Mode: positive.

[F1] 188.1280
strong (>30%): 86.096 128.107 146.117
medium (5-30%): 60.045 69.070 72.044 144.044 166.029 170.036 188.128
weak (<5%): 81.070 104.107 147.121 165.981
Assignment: Fragments: 146.117 C7H16NO2+, 128.107 C7H14NO+. Composition C9H18NO3+; not identified further. Likely class: Carboxylic acids and derivatives. Possibly formed in the source. Estimated probability 1.00. tR 2.6 min.

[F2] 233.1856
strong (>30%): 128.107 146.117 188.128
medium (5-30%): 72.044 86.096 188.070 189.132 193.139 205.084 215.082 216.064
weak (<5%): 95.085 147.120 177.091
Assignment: Main product ions: 188.128 C9H18NO3+, 146.117 C7H16NO2+, 128.107 C7H14NO+, 95.085 C7H11+, 86.096 C5H12N+, 72.044 C3H6NO+. Composition C11H25N2O3+; not identified further. Estimated probability 0.97. tR 2.6 min.
Chance of each structure for C11H21NO3 [M+NH4]+: 7-(butanoylamino)heptanoic acid, CCCC(=O)NCCCCCCC(=O)O: 0.18; not listed: 0.82

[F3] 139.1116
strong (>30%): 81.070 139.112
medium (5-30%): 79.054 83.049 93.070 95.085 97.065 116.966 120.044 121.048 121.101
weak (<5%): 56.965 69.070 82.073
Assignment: Composition C9H15O+; not identified further. Estimated probability 1.00. tR 2.6 min.

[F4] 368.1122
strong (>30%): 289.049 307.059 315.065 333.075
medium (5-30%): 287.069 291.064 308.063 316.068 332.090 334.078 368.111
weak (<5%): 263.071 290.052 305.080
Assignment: Likely formula C20H17NO6 ([M+H]+, ion C20H18NO6+). Likely class: Naphthacenes. Estimated probability 0.96. tR 2.6 min.
Chance of each structure for C20H17NO6 [M+H]+: CC(O)C1(N)CC(=O)c2c(O)c3c(c(O)c2C1)C(=O)c1ccccc1C3=O (in silico): 0.09; CC(=O)C1Cc2c(O)c3c(c(O)c2C(N)(O)C1)C(=O)c1ccccc1C3=O: 0.05; NCC(=O)C1Cc2c(O)c3c(c(O)c2C(O)C1)C(=O)c1ccccc1C3=O: 0.05; not listed: 0.81

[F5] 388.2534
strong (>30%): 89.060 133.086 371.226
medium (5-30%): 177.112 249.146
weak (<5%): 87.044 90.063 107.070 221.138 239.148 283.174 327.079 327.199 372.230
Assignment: C16H34O9, seen as [M+NH4]+; assigned to Octaethylene glycol, OCCOCCOCCOCCOCCOCCOCCOCCO. Likely class: Organooxygen compounds. Estimated probability 0.91. tR 2.6 min.
Chance of each structure for C16H34O9 [M+NH4]+: Octaethylene glycol, OCCOCCOCCOCCOCCOCCOCCOCCO: 0.91; not listed: 0.09

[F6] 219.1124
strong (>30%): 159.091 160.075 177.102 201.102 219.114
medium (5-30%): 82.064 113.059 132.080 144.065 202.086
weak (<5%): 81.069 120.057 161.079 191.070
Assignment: Level 3: related to the [M+H]+ ion of C5:0 Serotonin, CCCCC(=O)NCCc1c[nH]c2ccc(O)cc12, with -C3H6 (-42.0470 Da). That gives C12H14N2O2 ([M+H]+). The scaffold is a hypothesis. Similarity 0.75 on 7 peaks. tR 2.7 min.

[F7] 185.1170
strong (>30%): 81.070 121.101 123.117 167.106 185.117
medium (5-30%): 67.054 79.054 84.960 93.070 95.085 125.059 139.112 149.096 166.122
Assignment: Peaks explained: 167.106 C10H15O2+, 81.070 C6H9+. Likely formula C10H16O3 ([M+H]+, ion C10H17O3+). Estimated probability 0.94. tR 2.7 min.

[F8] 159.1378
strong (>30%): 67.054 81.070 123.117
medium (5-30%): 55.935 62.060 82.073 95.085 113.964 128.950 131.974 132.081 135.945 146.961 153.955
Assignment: Likely formula C9H18O2 ([M+H]+, ion C9H19O2+). Estimated probability 0.93. tR 2.7 min.

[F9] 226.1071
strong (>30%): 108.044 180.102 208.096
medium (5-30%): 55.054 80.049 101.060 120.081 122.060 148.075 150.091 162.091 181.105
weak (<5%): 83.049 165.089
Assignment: Likely formula C11H15NO4 ([M+H]+, ion C11H16NO4+). Estimated probability 1.00. tR 2.7 min.
Chance of each structure for C11H15NO4 [M+H]+: 5-[2-formyl-5-(hydroxymethyl)pyrrol-1-yl]pentanoic acid, O=Cc1ccc(CO)n1CCCCC(=O)O (in silico): 0.11; not listed: 0.89

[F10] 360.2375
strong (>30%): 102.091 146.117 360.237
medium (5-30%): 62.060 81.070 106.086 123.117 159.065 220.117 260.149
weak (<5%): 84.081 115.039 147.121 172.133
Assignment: Likely formula C18H33NO6 ([M+H]+, ion C18H34NO6+). Estimated probability 0.98. tR 2.7 min.
Chance of each structure for C18H33NO6 [M+H]+: COC(=O)CCC(=O)OC1CC(C)(C)N(OCC(C)(C)O)C(C)(C)C1: 0.04; CC(C)(O)CON1C(C)(C)CC(OC(=O)CCCC(=O)O)CC1(C)C: 0.03; CC1(C)CC(O)CC(C)(C)N1CCOCCOC(=O)CCCC(=O)O (in silico): 0.03; not listed: 0.90

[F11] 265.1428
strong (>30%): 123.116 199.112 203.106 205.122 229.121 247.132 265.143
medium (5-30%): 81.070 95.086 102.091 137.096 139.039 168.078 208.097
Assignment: Assigned ions: 247.132 C15H19O3+, 229.121 C15H17O2+, 205.122 C13H17O2+, 203.106 C13H15O2+, 199.112 C14H15O+, 123.116 C9H15+. Likely formula C15H20O4 ([M+H]+, ion C15H21O4+). Estimated probability 1.00. tR 2.8 min.

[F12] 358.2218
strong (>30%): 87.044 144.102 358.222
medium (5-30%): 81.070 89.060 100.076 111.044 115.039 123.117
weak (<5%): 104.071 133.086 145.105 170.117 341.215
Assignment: Composition C18H32NO6+; not identified further. Estimated probability 0.91. tR 2.8 min.

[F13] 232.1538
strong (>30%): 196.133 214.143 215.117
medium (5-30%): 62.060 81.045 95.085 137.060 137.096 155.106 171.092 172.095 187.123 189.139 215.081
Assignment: Composition C11H22NO4+; not identified further. Estimated probability 0.99. tR 2.8 min.

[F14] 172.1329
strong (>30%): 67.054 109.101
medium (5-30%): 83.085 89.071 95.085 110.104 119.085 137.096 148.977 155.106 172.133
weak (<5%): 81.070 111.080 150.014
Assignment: Composition C9H18NO2+; not identified further. Estimated probability 1.00. tR 2.8 min.

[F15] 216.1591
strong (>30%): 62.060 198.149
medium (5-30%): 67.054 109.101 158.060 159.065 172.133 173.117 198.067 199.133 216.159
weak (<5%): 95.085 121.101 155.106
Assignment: Likely formula C11H21NO3 ([M+H]+, ion C11H22NO3+). Likely class: Organonitrogen compounds. Estimated probability 0.95. tR 2.8 min.
Chance of each structure for C11H21NO3 [M+H]+: O=CCCCCCCCC(=O)NCCO (in silico): 0.11; CC(=O)CCCCCCC(=O)NCCO (in silico): 0.07; not listed: 0.82

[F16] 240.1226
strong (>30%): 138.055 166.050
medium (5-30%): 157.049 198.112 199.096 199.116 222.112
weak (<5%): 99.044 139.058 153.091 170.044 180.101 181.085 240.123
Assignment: Likely formula C12H17NO4 ([M+H]+, ion C12H18NO4+). Estimated probability 0.94. tR 2.8 min.

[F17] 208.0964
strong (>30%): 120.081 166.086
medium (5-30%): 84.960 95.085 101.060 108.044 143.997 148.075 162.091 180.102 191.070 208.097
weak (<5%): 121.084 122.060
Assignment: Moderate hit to N-acetylphenylalanine, CC(=O)NC(Cc1ccccc1)C(=O)O; C11H13NO3 as [M+H]+. The formula is firmer than the structure. (Organic acids and derivatives / Carboxylic acids and derivatives). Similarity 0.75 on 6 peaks. tR 2.8 min.

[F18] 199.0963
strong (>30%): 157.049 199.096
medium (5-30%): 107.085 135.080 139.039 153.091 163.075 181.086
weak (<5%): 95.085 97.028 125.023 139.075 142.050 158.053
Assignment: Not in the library, but it fragments like Frequentin (CCCC=CC=CC1CC(O)C(O)C(=O)C1C=O) offset by -54.0470 = -C4H6. Ion C10H15O4+, neutral C10H14O4. Treat the relationship as a lead only. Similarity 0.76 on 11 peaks. tR 2.8 min.

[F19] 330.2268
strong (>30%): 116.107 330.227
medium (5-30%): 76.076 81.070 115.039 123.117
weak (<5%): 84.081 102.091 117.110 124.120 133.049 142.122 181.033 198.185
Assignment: Likely formula C17H31NO5 ([M+H]+, ion C17H32NO5+). Likely class: Fatty Acyls. Estimated probability 0.97. tR 2.9 min.
Chance of each structure for C17H31NO5 [M+H]+: COCCN1C(C)(C)CC(OC(=O)CCCC(=O)O)CC1(C)C (in silico): 0.09; COCCN1C(C)(C)CC(OC(=O)CCC(=O)OC)CC1(C)C (in silico): 0.06; not listed: 0.85

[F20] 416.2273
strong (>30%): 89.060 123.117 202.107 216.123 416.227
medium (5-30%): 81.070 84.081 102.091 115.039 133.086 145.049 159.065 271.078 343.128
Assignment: Likely formula C20H33NO8 ([M+H]+, ion C20H34NO8+). Estimated probability 0.95. tR 2.9 min.

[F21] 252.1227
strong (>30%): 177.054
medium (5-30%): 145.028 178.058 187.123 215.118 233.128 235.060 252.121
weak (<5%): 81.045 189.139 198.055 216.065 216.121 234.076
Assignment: Composition C13H18NO4+; not identified further. Estimated probability 0.98. tR 2.9 min.

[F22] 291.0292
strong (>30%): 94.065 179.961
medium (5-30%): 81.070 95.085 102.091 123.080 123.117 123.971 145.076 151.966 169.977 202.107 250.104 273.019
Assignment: Likely formula C11H12Cl2N2O3 ([M+H]+, ion C11H13Cl2N2O3+). Estimated probability 0.94. tR 2.9 min.
Chance of each structure for C11H12Cl2N2O3 [M+H]+: Nc1ccc(C(=O)C(CO)NC(=O)C(Cl)Cl)cc1: 0.13; O=C(NC(CO)C(=O)Nc1ccccc1)C(Cl)Cl (in silico): 0.11; not listed: 0.76

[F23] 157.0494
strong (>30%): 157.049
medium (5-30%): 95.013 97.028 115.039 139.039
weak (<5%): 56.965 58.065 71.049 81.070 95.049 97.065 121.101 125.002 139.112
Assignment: Fragment formulas: 97.028 C5H5O2+, 95.013 C5H3O2+. Composition C7H9O4+; not identified further. Estimated probability 1.00. tR 2.9 min.

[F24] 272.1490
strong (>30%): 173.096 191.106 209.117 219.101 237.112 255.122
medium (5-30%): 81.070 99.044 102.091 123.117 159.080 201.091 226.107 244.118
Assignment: Composition C13H22NO5+; not identified further. Estimated probability 1.00. tR 2.9 min.

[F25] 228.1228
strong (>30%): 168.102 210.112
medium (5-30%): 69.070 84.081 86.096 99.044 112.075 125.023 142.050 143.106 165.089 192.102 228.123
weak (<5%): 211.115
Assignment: Peaks explained: 210.112 C11H16NO3+, 168.102 C9H14NO2+, 86.096 C5H12N+. Likely formula C11H17NO4 ([M+H]+, ion C11H18NO4+). Estimated probability 0.81. tR 2.9 min.

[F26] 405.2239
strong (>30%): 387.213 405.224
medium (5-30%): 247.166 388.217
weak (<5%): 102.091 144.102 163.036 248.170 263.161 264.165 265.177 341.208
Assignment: Likely formula C21H34O6 ([M+Na]+, ion C21H34NaO6+). Likely class: Prenol lipids. Estimated probability 0.95. tR 2.9 min.

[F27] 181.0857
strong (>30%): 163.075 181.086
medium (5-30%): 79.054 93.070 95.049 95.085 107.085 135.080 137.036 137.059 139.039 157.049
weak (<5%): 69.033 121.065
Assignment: Composition C10H13O3+; not identified further. Estimated probability 1.00. tR 2.9 min.

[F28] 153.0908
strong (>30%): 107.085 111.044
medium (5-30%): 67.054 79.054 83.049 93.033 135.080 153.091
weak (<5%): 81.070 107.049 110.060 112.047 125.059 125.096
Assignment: Composition C9H13O2+; not identified further. Estimated probability 1.00. tR 2.9 min.

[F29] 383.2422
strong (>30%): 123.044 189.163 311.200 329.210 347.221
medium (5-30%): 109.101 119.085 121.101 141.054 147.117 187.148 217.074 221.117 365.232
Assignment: Fragments: 347.221 C21H31O4+, 329.210 C21H29O3+, 189.163 C14H21+, 123.044 C7H7O2+. Composition C21H35O6+; not identified further. Likely class: Prenol lipids. Estimated probability 1.00. tR 2.9 min.

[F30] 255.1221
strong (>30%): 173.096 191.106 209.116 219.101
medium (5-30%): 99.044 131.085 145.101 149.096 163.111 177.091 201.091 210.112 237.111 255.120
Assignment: Composition C13H19O5+; not identified further. Estimated probability 1.00. tR 2.9 min.

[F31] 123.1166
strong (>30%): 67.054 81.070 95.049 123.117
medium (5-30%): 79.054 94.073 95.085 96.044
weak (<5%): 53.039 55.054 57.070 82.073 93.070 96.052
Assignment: Composition C9H15+; not identified further. Estimated probability 0.98. tR 3.0 min.

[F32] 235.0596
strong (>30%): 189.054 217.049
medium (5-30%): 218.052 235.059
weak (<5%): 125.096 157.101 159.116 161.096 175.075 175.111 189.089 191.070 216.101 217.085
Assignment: Peaks explained: 217.049 C12H9O4+, 189.054 C11H9O3+. Likely formula C12H10O5 ([M+H]+, ion C12H11O5+). Estimated probability 0.92. tR 3.0 min.
Chance of each structure for C12H10O5 [M+H]+: Cc1cc(=O)c2c(CC(=O)O)cc(O)cc2o1: 0.12; Anhydrobrazilic Acid, COc1ccc2c(=O)c(CC(=O)O)coc2c1: 0.08; 6-acetyl-5,7-dihydroxy-2-methylchromen-4-one, CC(=O)c1c(O)cc2oc(C)cc(=O)c2c1O: 0.04; not listed: 0.76

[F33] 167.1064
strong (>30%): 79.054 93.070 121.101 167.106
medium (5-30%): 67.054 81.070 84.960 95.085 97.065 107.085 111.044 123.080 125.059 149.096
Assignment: Fragments: 123.080 C8H11O+, 93.070 C7H9+, 79.054 C6H7+. Composition C10H15O2+; not identified further. Estimated probability 1.00. tR 3.0 min.

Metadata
Species: Alternaria
Mass spectrometer: Q Exactive
Time: 3 weeks
Extract: ethyl acetate
Material: fungal culture extract
Method: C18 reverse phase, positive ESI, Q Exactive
Project: Chemical and Genetic Fungal Diversity
Tags: LCMS, ALTERNARIA
